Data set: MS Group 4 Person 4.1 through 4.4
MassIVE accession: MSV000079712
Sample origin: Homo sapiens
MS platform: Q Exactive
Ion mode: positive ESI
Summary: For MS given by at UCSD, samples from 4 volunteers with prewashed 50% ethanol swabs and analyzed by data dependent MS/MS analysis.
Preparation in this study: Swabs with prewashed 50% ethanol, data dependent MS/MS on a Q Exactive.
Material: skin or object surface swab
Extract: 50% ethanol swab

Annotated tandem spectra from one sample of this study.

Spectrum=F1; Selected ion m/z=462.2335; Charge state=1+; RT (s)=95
265.1431;1000 (C15H21O4+ loss of C6H15NO6)
247.1325;310 (C15H19O3+)
266.1464;182
175.0778;106
203.1064;102 (C13H15O2+)
135.0807;95 (C9H11O+)
229.1223;94 (C15H17O2+)
187.1115;87 (C13H15O+)
201.1270;74 (C14H17O+)
248.1361;70
217.1255;66
165.0915;61 (C10H13O2+)
265.1166;60
161.0980;56
175.1140;56
199.1151;55
159.1187;50
205.0502;48 (C11H9O4+)
193.0884;46
119.0870;42
189.0938;39
85.0298;37
95.0505;37
235.1358;36
159.0828;36
219.1404;33
157.1025;32
109.0659;28
$$$$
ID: Likely formula C21H32O10 ([M+NH4]+, ion C21H36NO10+). Class: Prenol lipids. Confidence 0.99.
Possible structures for C21H32O10 [M+NH4]+ (probability): 28% dihydrophaseic acid 4-O-glucoside, CC(C=CC1(O)C2(C)COC1(C)CC(OC1OC(CO)C(O)C(O)C1O)C2)=CC(=O)O; 5% CC1C2(OC3OC(CO)C(O)C(O)C3O)CC34CC(=O)OC3(CC(O)C4C)C1(C)CO2; 67% other

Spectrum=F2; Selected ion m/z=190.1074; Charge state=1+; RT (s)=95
144.1018;1000 (C7H14NO2+ loss of CH2O2)
167.9793;254
139.9839;122
145.1055;109
116.9677;76
118.0879;61
115.0392;61 (C5H7O3+ loss of C3H9NO)
105.9633;54
121.9664;43
154.1229;27
168.9786;25
166.9834;21
144.0656;20
149.0968;20
95.0870;20
154.9711;20
123.9661;17
87.0455;17
133.0664;17
172.0992;16
155.1083;15
100.0407;15
116.0438;14
109.1025;14
81.0711;14
162.0572;14
137.0978;13
105.0713;13
$$$$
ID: The ion is C8H16NO4+. Class: Carboxylic acids and derivatives. Confidence 1.00.

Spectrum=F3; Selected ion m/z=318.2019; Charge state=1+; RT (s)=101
200.1028;1000 (C8H14N3O3+ loss of C6H14O2)
116.0708;590 (C5H10NO2+)
85.0401;273 (C3H5N2O+)
318.2018;272 (C14H28N3O5+ precursor)
261.1305;238
159.0763;213 (C6H11N2O3+ loss of C8H17NO2)
300.1913;171 (C14H26N3O4+ loss of H2O)
182.0923;162
113.0711;128 (C5H9N2O+)
139.0389;113 (C7H7O3+ loss of C7H21N3O2)
137.0708;104 (C7H9N2O+ loss of C7H19NO4)
201.1065;102
282.1807;57 (C14H24N3O3+ loss of 2 H2O)
102.0916;53 (C5H12NO+)
115.0868;46 (C5H11N2O+)
203.1387;46 (C9H19N2O3+ loss of C5H9NO2)
117.0742;40
301.1947;37
183.0762;33
173.1283;29
142.1229;27
123.0443;27
114.0552;26
103.0948;24
165.0658;22
167.1180;22
262.1344;19
185.1275;19
$$$$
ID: Ion formula probably C14H28N3O5+. Confidence 0.61.

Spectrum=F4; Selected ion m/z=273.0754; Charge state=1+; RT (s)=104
123.0442;1000 (C7H7O2+ loss of C8H6O3)
273.0745;203 (C15H13O5+ precursor)
227.0222;105
202.0857;102
241.0856;94
124.0476;92
159.0915;89
149.0598;85 (C9H9O2+ loss of C6H4O3)
213.0910;83
231.0312;82
181.0645;78 (C13H9O+ loss of C2H4O4)
163.0390;73 (C9H7O3+ loss of C6H6O2)
139.0390;63 (C7H7O3+ loss of C8H6O2)
95.0496;63 (C6H7O+ loss of C9H6O4)
153.0905;53
151.0751;47
147.0441;42 (C9H7O2+ loss of C6H6O3)
211.1320;38
109.0650;33
135.0443;31
163.0756;30
121.0650;29
184.0758;29
151.0387;29
155.0703;28
99.0444;28
153.0696;28
209.0600;26
$$$$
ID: The ion is C15H13O5+. Confidence 0.97.

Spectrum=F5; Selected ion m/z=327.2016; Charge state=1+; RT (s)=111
89.0602;1000 (C4H9O2+)
133.0859;586 (C6H13O3+ loss of C8H18O5)
177.1121;120 (C8H17O4+ loss of C6H14O4)
197.0807;57
327.2037;56 (C14H31O8+ precursor)
194.0574;47
251.0911;46
134.0892;46
90.0635;46
221.0807;44
107.0495;40
103.0393;39
209.0804;36
87.0445;30
239.1486;25
120.0809;24
99.0445;23
107.0705;22
283.1742;22
236.0675;18
185.0802;18
311.1108;16
178.1155;16
85.0289;15
223.0961;15
149.0961;15
275.0908;15
178.0624;14
$$$$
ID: The ion is C14H31O8+. Class: Organooxygen compounds. Confidence 1.00.

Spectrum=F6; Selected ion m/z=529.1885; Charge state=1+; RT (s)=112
529.1888;1000 (C22H34NaO13+ precursor)
317.0839;169 (C11H18NaO9+)
234.0861;38 (C11H15NaO4+•)
397.1458;28 (C17H26NaO9+ loss of C5H8O4)
318.0871;26
235.0972;23 (C13H15O4+)
205.0498;22 (C11H9O4+)
185.0835;17
441.1456;13
140.0694;6
86.0975;6
251.1271;6
229.0711;5
185.0435;5
$$$$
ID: Likely formula C22H34O13 ([M+Na]+, ion C22H34NaO13+). Confidence 0.95.

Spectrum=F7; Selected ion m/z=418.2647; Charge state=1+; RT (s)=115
89.0602;1000 (C4H9O2+)
133.0859;836 (C6H13O3+)
401.2377;467 (C17H37O10+ loss of NH3)
145.0858;278 (C7H13O3+)
101.0600;254 (C5H9O2+)
177.1118;165 (C8H17O4+)
303.0859;115
87.0445;109 (C4H7O2+)
137.0597;107 (C8H9O2+)
195.1224;106 (C8H19O5+)
402.2414;98
189.1120;78 (C9H17O4+)
115.0393;67 (C5H7O3+)
151.0388;63 (C8H7O3+)
133.0649;62 (C9H9O+)
134.0892;60
133.0497;59 (C5H9O4+)
165.0911;59 (C10H13O2+)
207.1228;56 (C9H19O5+)
97.0287;53 (C5H5O2+)
91.0547;52 (C7H7+)
151.0964;50 (C6H15O4+)
90.0634;46
251.1479;45
163.0964;44 (C7H15O4+)
85.0289;40
99.0444;38
239.1487;37
$$$$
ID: Likely formula C17H36O10 ([M+NH4]+, ion C17H40NO10+). Class: Glycerolipids. Confidence 0.97.
Possible structures for C17H36O10 [M+NH4]+ (probability): 8% OCCOCCOCCOCCOCCOCC(O)COCCOCCO (in silico); 7% OCCOCCOCCOCCOCC(O)COCCOCCOCCO (in silico); 85% other

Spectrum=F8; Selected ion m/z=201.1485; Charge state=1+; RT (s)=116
97.0652;1000 (C6H9O+ loss of C5H12O2)
99.0808;857 (C6H11O+ loss of C5H10O2)
183.1378;761 (C11H19O2+ loss of H2O)
95.0859;536 (C7H11+ loss of C4H10O3)
93.0703;328 (C7H9+ loss of C4H12O3)
81.0704;277 (C6H9+ loss of C5H12O3)
137.1325;197 (C10H17+ loss of CH2O2 + H2O)
165.1273;184 (C11H17O+ loss of 2 H2O)
95.0496;156 (C6H7O+ loss of C5H14O2)
107.0858;154 (C8H11+ loss of C3H10O3)
153.1273;152 (C10H17O+ loss of CH4O2)
147.1167;146 (C11H15+ loss of 3 H2O)
142.1225;146
85.0653;144 (C5H9O+ loss of C6H12O2)
156.1381;124
105.0701;118 (C8H9+ loss of C3H12O3)
111.0806;118 (C7H11O+ loss of C4H10O2)
99.0444;111 (C5H7O2+ loss of C6H14O)
125.0960;102 (C8H13O+ loss of C3H8O2)
137.0961;101 (C9H13O+ loss of C2H8O2)
183.1030;99
184.1461;89
123.0806;82 (C8H11O+ loss of C3H10O2)
121.1014;80 (C9H13+ loss of C2H8O3)
140.1069;78
184.1362;78
85.0402;77
100.0840;72
$$$$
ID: Likely formula C11H20O3 ([M+H]+, ion C11H21O3+). Confidence 0.99.

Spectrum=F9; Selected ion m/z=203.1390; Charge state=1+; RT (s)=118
203.1388;1000 (C9H19N2O3+ precursor)
142.1225;572 (C8H16NO+ loss of CH3NO2)
114.1279;339 (C7H16N+ loss of C2H3NO3)
89.0350;264 (C2H5N2O2+ loss of C7H14O)
87.0557;218 (C3H7N2O+ loss of C6H12O2)
99.0808;182 (C6H11O+ loss of C3H8N2O2)
125.0961;165 (C8H13O+ loss of CH6N2O2)
85.0401;146 (C3H5N2O+ loss of C6H14O2)
143.1068;102 (C8H15O2+ loss of CH4N2O)
107.0857;94 (C8H11+ loss of CH8N2O3)
83.0496;69 (C5H7O+ loss of C4H12N2O2)
143.1259;69
124.1123;67 (C8H14N+ loss of CH5NO3)
81.0703;61 (C6H9+ loss of C3H10N2O3)
168.1017;57 (C9H14NO2+ loss of H2O + NH3)
79.0548;56 (C6H7+ loss of C3H12N2O3)
187.0988;47
123.0805;42 (C8H11O+ loss of CH8N2O2)
97.1017;37 (C7H13+ loss of C2H6N2O3)
151.0756;36
115.1313;35
139.9821;34
185.1288;33 (C9H17N2O2+ loss of H2O)
163.1138;32
95.0860;31 (C7H11+ loss of C2H8N2O3)
145.0645;27
169.0879;25
159.0804;24
$$$$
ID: The ion is C9H19N2O3+. Confidence 0.99.

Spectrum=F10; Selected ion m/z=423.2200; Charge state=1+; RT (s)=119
423.2197;1000 (C17H36NaO10+ precursor)
139.0390;104 (C7H7O3+)
123.0441;65 (C7H7O2+)
291.0862;44
165.0544;28 (C9H9O3+)
147.0436;14 (C9H7O2+)
292.0946;10
86.0977;8
140.0441;8
163.0410;7
207.0676;7
151.0409;7
$$$$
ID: Likely formula C17H36O10 ([M+Na]+, ion C17H36NaO10+). Class: Glycerolipids. Another ion of the same compound would help confirm this. Confidence 0.91.

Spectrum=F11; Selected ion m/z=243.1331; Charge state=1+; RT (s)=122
86.0969;1000 (C5H12N+ loss of C6H7NO4)
132.1019;673 (C6H14NO2+ loss of C5H5NO2)
84.0449;548 (C4H6NO+ loss of C7H13NO3)
197.1285;525 (C10H17N2O2+ loss of CH2O2)
207.1378;322
149.0960;254 (C10H13O+ loss of CH6N2O3)
95.0495;181 (C6H7O+ loss of C5H12N2O3)
99.0444;180 (C5H7O2+ loss of C6H12N2O2)
167.1065;152 (C10H15O2+ loss of CH4N2O2)
125.0962;141 (C8H13O+ loss of C3H6N2O3)
123.0806;140 (C8H11O+ loss of C3H8N2O3)
243.1357;136 (C11H19N2O4+ precursor)
107.0859;112 (C8H11+ loss of C3H8N2O4)
101.0600;105 (C5H9O2+ loss of C6H10N2O2)
153.0909;103 (C9H13O2+ loss of C2H6N2O2)
109.0650;100 (C7H9O+ loss of C4H10N2O3)
143.1064;89 (C8H15O2+ loss of C3H4N2O2)
81.0704;76 (C6H9+ loss of C5H10N2O4)
121.1012;75 (C9H13+ loss of C2H6N2O4)
198.1319;69
225.1493;68
95.0860;66 (C7H11+ loss of C4H8N2O4)
119.0856;64 (C9H11+ loss of C2H8N2O4)
193.1384;63
109.1014;62 (C8H13+ loss of C3H6N2O4)
208.1415;60
189.1272;59
129.0661;58 (C5H9N2O2+ loss of C6H10O2)
$$$$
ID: Likely formula C11H18N2O4 ([M+H]+, ion C11H19N2O4+). Class: Carboxylic acids and derivatives. Confidence 0.92.
Possible structures for C11H18N2O4 [M+H]+ (probability): 13% Pyroglutamylleucine, CC(C)CC(NC(=O)C1CCC(=O)N1)C(=O)O; 3% CC(C)CC1NC(=O)C(CCC(=O)O)NC1=O; 84% other

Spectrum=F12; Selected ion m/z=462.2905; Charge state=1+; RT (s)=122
89.0602;1000 (C4H9O2+)
133.0859;860 (C6H13O3+)
445.2638;304 (C19H41O11+ loss of NH3)
169.0493;256 (C8H9O4+)
145.0858;250 (C7H13O3+)
101.0601;207 (C5H9O2+)
177.1121;151 (C8H17O4+)
195.1227;99 (C8H19O5+)
446.2675;94
211.0960;89 (C11H15O4+)
87.0445;88 (C4H7O2+)
189.1119;78 (C9H17O4+)
134.0891;73
193.0858;67 (C11H13O3+)
239.1486;53 (C10H23O6+)
207.1220;43 (C9H19O5+)
151.0963;42 (C6H15O4+)
251.1484;41 (C11H23O6+)
90.0634;40
161.0598;34
285.1327;33
137.0598;31
447.3459;30
196.0726;29
107.0707;25
181.0493;24
151.0752;23
99.0443;22
$$$$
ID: Likely formula C19H40O11 ([M+NH4]+, ion C19H44NO11+). Class: Glycerolipids. Confidence 0.98.

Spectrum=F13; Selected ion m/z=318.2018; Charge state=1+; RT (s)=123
200.1027;1000 (C8H14N3O3+ loss of C6H14O2)
116.0707;555 (C5H10NO2+)
85.0401;271 (C3H5N2O+)
318.2015;268 (C14H28N3O5+ precursor)
159.0761;215 (C6H11N2O3+ loss of C8H17NO2)
300.1909;200 (C14H26N3O4+ loss of H2O)
182.0920;152
113.0711;150 (C5H9N2O+)
137.0724;128
265.1472;107
99.0443;102 (C5H7O2+)
201.1066;100
151.0388;81 (C8H7O3+ loss of C6H21N3O2)
114.0552;76 (C5H8NO2+)
282.1804;71 (C14H24N3O3+ loss of 2 H2O)
177.0541;64
137.0611;62
267.1626;59
95.0496;58 (C6H7O+)
141.0911;58 (C8H13O2+ loss of C6H15N3O3)
109.0650;57 (C7H9O+)
283.1604;55
97.0650;55 (C6H9O+)
123.0809;51 (C8H11O+ loss of C6H17N3O4)
183.0786;49
249.1153;48
81.0711;48
95.0867;47
$$$$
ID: C14H28N3O5+ fits the precursor and fragments; [M+H]+ of C14H27N3O5. Structure not assigned.

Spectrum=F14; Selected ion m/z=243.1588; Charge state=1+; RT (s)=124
95.0495;1000 (C6H7O+ loss of C7H16O3)
207.1377;796 (C13H19O2+ loss of 2 H2O)
149.0960;663 (C10H13O+ loss of C3H10O3)
153.0909;583 (C9H13O2+ loss of C4H10O2)
123.0806;532 (C8H11O+ loss of C5H12O3)
99.0444;492 (C5H7O2+ loss of C8H16O2)
109.0650;441 (C7H9O+ loss of C6H14O3)
125.0961;384 (C8H13O+ loss of C5H10O3)
167.1064;300 (C10H15O2+ loss of C3H8O2)
86.0969;299
107.0858;290 (C8H11+ loss of C5H12O4)
225.1483;245 (C13H21O3+ loss of H2O)
81.0704;214 (C6H9+ loss of C7H14O4)
102.0917;206
101.0600;198 (C5H9O2+ loss of C8H14O2)
119.0857;187 (C9H11+ loss of C4H12O4)
193.1385;184
95.0859;181 (C7H11+ loss of C6H12O4)
143.1066;181 (C8H15O2+ loss of C5H8O2)
121.1013;174 (C9H13+ loss of C4H10O4)
132.1020;171
127.0754;160 (C7H11O2+ loss of C6H12O2)
208.1412;160
141.0909;155 (C8H13O2+ loss of C5H10O2)
189.1270;154 (C13H17O+ loss of 3 H2O)
151.0753;150
139.0751;141 (C8H11O2+ loss of C5H12O2)
109.1014;138 (C8H13+ loss of C5H10O4)
$$$$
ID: Ion C13H23O4+; neutral C13H22O4, RDBE 3; structure open.

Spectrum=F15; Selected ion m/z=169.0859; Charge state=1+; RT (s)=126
95.0859;1000 (C7H11+ loss of C2H2O3)
123.0805;977 (C8H11O+ loss of CH2O2)
81.0704;498 (C6H9+ loss of C3H4O3)
79.0548;350 (C6H7+ loss of C3H6O3)
109.0650;263 (C7H9O+ loss of C2H4O2)
105.0702;239 (C8H9+ loss of CH2O2 + H2O)
151.0752;233 (C9H11O2+ loss of H2O)
111.0807;200 (C7H11O+ loss of C2H2O2)
99.0080;128 (C4H3O3+ loss of C5H10)
169.0865;123 (C9H13O3+ precursor)
111.0443;119 (C6H7O2+ loss of C3H6O)
124.0838;114
93.0703;111 (C7H9+ loss of C2H4O3)
125.0961;104
107.0858;98 (C8H11+ loss of CH2O3)
125.0598;94 (C7H9O2+ loss of C2H4O)
96.0892;91
95.0495;63 (C6H7O+ loss of C3H6O2)
141.0548;59
141.0908;57 (C8H13O2+ loss of CO)
97.0651;55 (C6H9O+ loss of C3H4O2)
150.0619;52
153.0908;50
109.1014;50
159.0672;40
123.1166;40
135.0803;39
99.0444;36 (C5H7O2+ loss of C4H6O)
$$$$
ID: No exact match. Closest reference: Terrein, CCCC1CC(=O)C(=O)C1=O ([M+H]+ 155.0703), shifted by +14.0157 (+CH2). 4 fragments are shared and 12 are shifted. Ion C9H13O3+, neutral C9H12O3. The link is tentative.

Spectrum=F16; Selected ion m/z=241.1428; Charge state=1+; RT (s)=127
99.0444;1000 (C5H7O2+ loss of C8H14O2)
223.1325;348 (C13H19O3+ loss of H2O)
207.1378;261
123.0805;260 (C8H11O+ loss of C5H10O3)
241.1419;230 (C13H21O4+ precursor)
95.0495;223 (C6H7O+ loss of C7H14O3)
109.0650;214 (C7H9O+ loss of C6H12O3)
149.0961;206 (C10H13O+ loss of C3H8O3)
205.1222;196 (C13H17O2+ loss of 2 H2O)
125.0962;195 (C8H13O+ loss of C5H8O3)
127.0754;168 (C7H11O2+ loss of C6H10O2)
107.0858;161 (C8H11+ loss of C5H10O4)
135.0804;159 (C9H11O+ loss of C4H10O3)
111.0807;156 (C7H11O+ loss of C6H10O3)
163.1114;150 (C11H15O+ loss of C2H6O3)
97.0652;147 (C6H9O+ loss of C7H12O3)
141.0909;133 (C8H13O2+ loss of C5H8O2)
153.0908;131 (C9H13O2+ loss of C4H8O2)
99.0808;128 (C6H11O+ loss of C7H10O3)
137.0961;120 (C9H13O+ loss of C4H8O3)
165.0910;111 (C10H13O2+ loss of C3H8O2)
95.0859;110 (C7H11+ loss of C6H10O4)
119.0857;106 (C9H11+ loss of C4H10O4)
101.0601;104 (C5H9O2+ loss of C8H12O2)
181.1219;95 (C11H17O2+ loss of C2H4O2)
85.0653;90 (C5H9O+ loss of C8H12O3)
81.0704;90 (C6H9+ loss of C7H12O4)
181.0858;90 (C10H13O3+ loss of C3H8O)
$$$$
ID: Likely formula C13H20O4 ([M+H]+, ion C13H21O4+). Confidence 0.84.

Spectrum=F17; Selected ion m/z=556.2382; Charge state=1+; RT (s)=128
347.1486;1000 (C19H23O6+)
175.0753;390 (C11H11O2+)
181.0856;346 (C10H13O3+)
167.0702;270 (C9H11O3+)
348.1519;248
329.1379;211 (C19H21O5+)
181.0496;164 (C9H9O4+)
301.1068;162 (C17H17O5+)
89.0602;100 (C4H9O2+)
133.0859;88 (C6H13O3+)
193.0856;84 (C11H13O3+)
85.0291;82 (C4H5O2+)
147.0441;75 (C9H7O2+)
283.1514;75
137.0598;69 (C8H9O2+)
212.1178;69
297.1716;65
151.0392;63 (C8H7O3+)
459.2802;61
303.1212;61
149.0615;57
123.0455;55
273.0796;53
153.0564;53
271.0998;52
281.1399;51
235.0995;51
161.0617;49
$$$$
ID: Likely formula C26H34O12 ([M+NH4]+, ion C26H38NO12+). Class: 2-arylbenzofuran flavonoids. Confidence 0.99.

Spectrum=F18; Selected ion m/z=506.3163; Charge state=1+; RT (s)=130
89.0602;1000 (C4H9O2+)
133.0859;904 (C6H13O3+)
489.2897;273 (C21H45O12+ loss of NH3)
177.1120;204 (C8H17O4+)
101.0601;203 (C5H9O2+)
145.0860;194 (C7H13O3+)
303.0866;131
87.0446;115 (C4H7O2+)
189.1121;75 (C9H17O4+)
490.2922;74
134.0910;72
151.0388;66 (C8H7O3+)
239.1486;61 (C10H23O6+)
181.0493;52 (C9H9O4+)
195.1233;49 (C8H19O5+)
459.1130;46
123.0457;41
90.0643;34
85.0298;30
99.0455;29
151.0982;28
215.1308;27
83.0506;27
357.0889;26
467.1976;25
447.3548;25
131.0720;25
107.0507;24
$$$$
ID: Likely formula C21H44O12 ([M+NH4]+, ion C21H48NO12+). Confidence 0.98.
Possible structures for C21H44O12 [M+NH4]+ (probability): 6% OCCOCCOCCOCCOCCOCC(O)COCCOCCOCCOCCO (in silico); 6% OCCOCCOCCOCCOCCOCCOCC(O)COCCOCCOCCO (in silico); 88% other

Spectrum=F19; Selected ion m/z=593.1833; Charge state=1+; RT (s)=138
593.1815;1000 (C26H34NaO14+ precursor)
133.0860;190 (C6H13O3+)
89.0602;177 (C4H9O2+)
137.0597;111 (C8H9O2+)
251.0883;108 (C11H16NaO5+)
250.0809;97 (C11H15NaO5+•)
189.0521;95 (C9H10NaO3+)
365.0838;67 (C15H18NaO9+)
309.1313;56 (C14H22NaO6+)
177.1121;55 (C8H17O4+)
101.0602;31 (C5H9O2+)
577.3400;31
249.1116;30 (C14H17O4+)
145.0858;29 (C7H13O3+)
267.1609;27
123.0457;27
87.0455;26
307.1571;25
181.0517;21
167.0725;21
307.1198;21
189.1147;20
234.0892;18
235.0605;17 (C12H11O5+)
85.0296;9
447.3545;9
163.0401;8
220.0358;8
$$$$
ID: Likely formula C26H34O14 ([M+Na]+, ion C26H34NaO14+). Confidence 0.93.
Possible structures for C26H34O14 [M+Na]+ (probability): 13% COc1cc(C(=O)OCC2OC(Oc3c(OC)cc(CC(O)CO)cc3OC)C(O)C(O)C2O)cc(OC)c1O (in silico); 87% other

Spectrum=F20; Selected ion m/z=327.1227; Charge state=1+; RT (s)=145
211.0753;1000 (C14H11O2+ loss of C5H8O3)
225.0909;657 (C15H13O2+ loss of C4H6O3)
175.0389;264 (C10H7O3+ loss of C9H12O2)
309.1113;209 (C19H17O4+ loss of H2O)
212.0785;182
263.1064;127 (C18H15O2+ loss of CH2O2 + H2O)
226.0942;119
291.1008;108 (C19H15O3+ loss of 2 H2O)
249.0907;105 (C17H13O2+ loss of C2H6O3)
253.0856;102 (C16H13O3+ loss of C3H6O2)
223.0751;76 (C15H11O2+ loss of C4H8O3)
267.1007;75 (C17H15O3+ loss of C2H4O2)
99.0444;67 (C5H7O2+)
109.0652;66 (C7H9O+)
125.0961;65 (C8H13O+)
273.0903;61 (C19H13O2+ loss of 3 H2O)
245.0959;58 (C18H13O+ loss of CH6O4)
296.1856;54
147.0441;53 (C9H7O2+ loss of C10H12O3)
310.1150;51
123.0807;48 (C8H11O+)
311.0912;45 (C18H15O5+ loss of CH4)
123.0441;43 (C7H7O2+)
137.0597;42 (C8H9O2+ loss of C11H10O3)
127.0753;41 (C7H11O2+)
163.1116;40 (C11H15O+ loss of C8H4O4)
163.0390;39
107.0859;38
$$$$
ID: The ion is C19H19O5+. Confidence 0.99.

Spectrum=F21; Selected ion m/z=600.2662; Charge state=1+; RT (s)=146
249.1119;1000 (C14H17O4+)
167.0703;324 (C9H11O3+)
250.1152;156
205.0471;91
193.0859;87
405.1910;86
163.0751;56
181.0495;46
355.1603;44
187.0752;38 (C12H11O2+)
219.1014;34 (C13H15O3+)
387.1808;34
159.0804;33 (C11H11O+)
251.1271;31 (C14H19O4+)
206.0503;30
161.0596;30 (C10H9O2+)
267.1228;25 (C14H19O5+)
181.0860;24 (C10H13O3+)
233.1208;23
189.0933;23
137.0615;22
151.0412;22
237.1157;18
184.0754;16
151.0771;16
221.1203;16
107.0505;15
179.0734;15
$$$$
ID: Tentative: Lyoniresinol 9'-glucoside (C28H38O13, [M+NH4]+), COc1cc(C2c3c(cc(OC)c(O)c3OC)CC(CO)C2COC2OC(CO)C(O)C(O)C2O)cc(OC)c1O, or a close isomer. (Lignans, neolignans and related compounds > Lignan glycosides)

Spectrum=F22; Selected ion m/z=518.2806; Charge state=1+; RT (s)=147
99.0444;1000 (C5H7O2+)
103.0393;283 (C4H7O3+)
117.0548;233 (C5H9O3+)
89.0602;142 (C4H9O2+)
437.2379;134 (C20H37O10+ loss of CH7NO3)
103.0757;130 (C5H11O2+)
161.0806;130 (C7H13O4+)
133.0859;94 (C6H13O3+)
205.1067;79 (C9H17O5+)
87.0445;75 (C4H7O2+)
425.2373;75 (C19H37O10+ loss of C2H7NO3)
455.2478;73 (C20H39O11+ loss of CH5NO2)
100.0477;58
147.1016;56 (C7H15O3+)
438.2421;46
141.0562;38
249.1368;35
131.0703;31
177.1120;28
123.0456;22
229.1105;21
456.2601;20
249.1139;19
426.2485;19
399.1343;17
147.0669;17
181.0516;17
337.1919;16
$$$$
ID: Likely formula C21H40O13 ([M+NH4]+, ion C21H44NO13+). Class: Carboxylic acids and derivatives. Confidence 0.95.
